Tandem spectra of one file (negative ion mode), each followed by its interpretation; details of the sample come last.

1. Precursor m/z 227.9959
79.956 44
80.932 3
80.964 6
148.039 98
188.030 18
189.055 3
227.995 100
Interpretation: Likely formula C8H7NO5S ([M-H]-, ion C8H6NO5S-). tR 140 s. Energy setting: 30.
Structure candidates for C8H7NO5S [M-H]-, most likely first: (2-oxo-1,3-dihydroindol-5-yl) hydrogen sulfate, O=C1Cc2cc(OS(=O)(=O)O)ccc2N1 24% | (5-hydroxy-1H-indol-6-yl) hydrogen sulfate, O=S(=O)(O)Oc1cc2[nH]ccc2cc1O 6% | 5,6-dihydroxyindole-1-sulfonic acid, O=S(=O)(O)n1ccc2cc(O)c(O)cc21 5% | not listed 65%
Assigned peaks: 227.995: C8H6NO5S- precursor | 148.039: C8H6NO2- | 80.964: HO3S-

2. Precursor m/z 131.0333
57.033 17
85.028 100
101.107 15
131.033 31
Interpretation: Composition C5H7O4-; not identified further. tR 140 s. Energy setting: 30.
Assigned peaks: 131.033: C5H7O4- precursor | 85.028: C4H5O2- | 57.033: C3H5O-

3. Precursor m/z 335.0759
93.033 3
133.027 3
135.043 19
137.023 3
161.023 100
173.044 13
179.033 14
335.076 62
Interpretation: Tentative composition C16H15O8-. Likely class: Cinnamic acids and derivatives. tR 141 s. Energy setting: 30.
Assigned peaks: 335.076: C16H15O8- precursor | 179.033: C9H7O4- | 173.044: C7H9O5- | 161.023: C9H5O3- | 135.043: C8H7O2-

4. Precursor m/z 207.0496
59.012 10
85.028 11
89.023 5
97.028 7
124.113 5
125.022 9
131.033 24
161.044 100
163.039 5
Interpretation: Composition C7H11O7-; not identified further. tR 139 s. Energy setting: 30.
Assigned peaks: 161.044: C6H9O5- | 131.033: C5H7O4- | 125.022: C6H5O3- | 97.028: C5H5O2- | 89.023: C3H5O3- | 85.028: C4H5O2- | 59.012: C2H3O2-

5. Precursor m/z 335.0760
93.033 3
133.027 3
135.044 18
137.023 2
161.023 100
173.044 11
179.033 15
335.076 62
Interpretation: Tentative composition C16H15O8-. Likely class: Cinnamic acids and derivatives. tR 138 s. Energy setting: 30.
Assigned peaks: 335.076: C16H15O8- precursor | 179.033: C9H7O4- | 173.044: C7H9O5- | 161.023: C9H5O3- | 135.044: C8H7O2-

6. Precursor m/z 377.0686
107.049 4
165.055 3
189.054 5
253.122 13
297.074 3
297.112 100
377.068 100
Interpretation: Likely formula C18H18O7S ([M-H]-, ion C18H17O7S-). tR 143 s. Energy setting: 30.
Structure candidates for C18H18O7S [M-H]-, most likely first: Enterolactone 3''-sulfate, O=C1OCC(Cc2cccc(OS(=O)(=O)O)c2)C1Cc1cccc(O)c1 22% | Enterolactone 3'-sulfate, O=C1OCC(Cc2cccc(O)c2)C1Cc1cccc(OS(=O)(=O)O)c1 22% | not listed 56%
Assigned peaks: 377.068: C18H17O7S- precursor | 297.112: C18H17O4- | 253.122: C17H17O2- | 189.054: C11H9O3-

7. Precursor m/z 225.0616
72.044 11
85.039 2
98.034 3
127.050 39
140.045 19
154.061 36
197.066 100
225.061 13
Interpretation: Composition C8H9N4O4-; not identified further. Likely class: Organonitrogen compounds. tR 142 s. Energy setting: 30.
Assigned peaks: 225.061: C8H9N4O4- precursor | 197.066: C7H9N4O3- | 154.061: C6H8N3O2- | 140.045: C5H6N3O2- | 127.050: C5H7N2O2- | 72.044: C3H6NO-

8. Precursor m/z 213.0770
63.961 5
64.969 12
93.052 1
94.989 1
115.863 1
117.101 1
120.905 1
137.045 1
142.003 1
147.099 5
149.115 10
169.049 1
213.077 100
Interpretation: No confident match or formula. tR 141 s. Energy setting: 30.

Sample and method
Organism: Homo sapiens
Mass spectrometer: Thermo Q Exactive Plus Orbitrap
Run details: time: time point 8; method: HILIC, negative mode; material: jejunum lumen supernatant; factor: Time point 8
Dataset: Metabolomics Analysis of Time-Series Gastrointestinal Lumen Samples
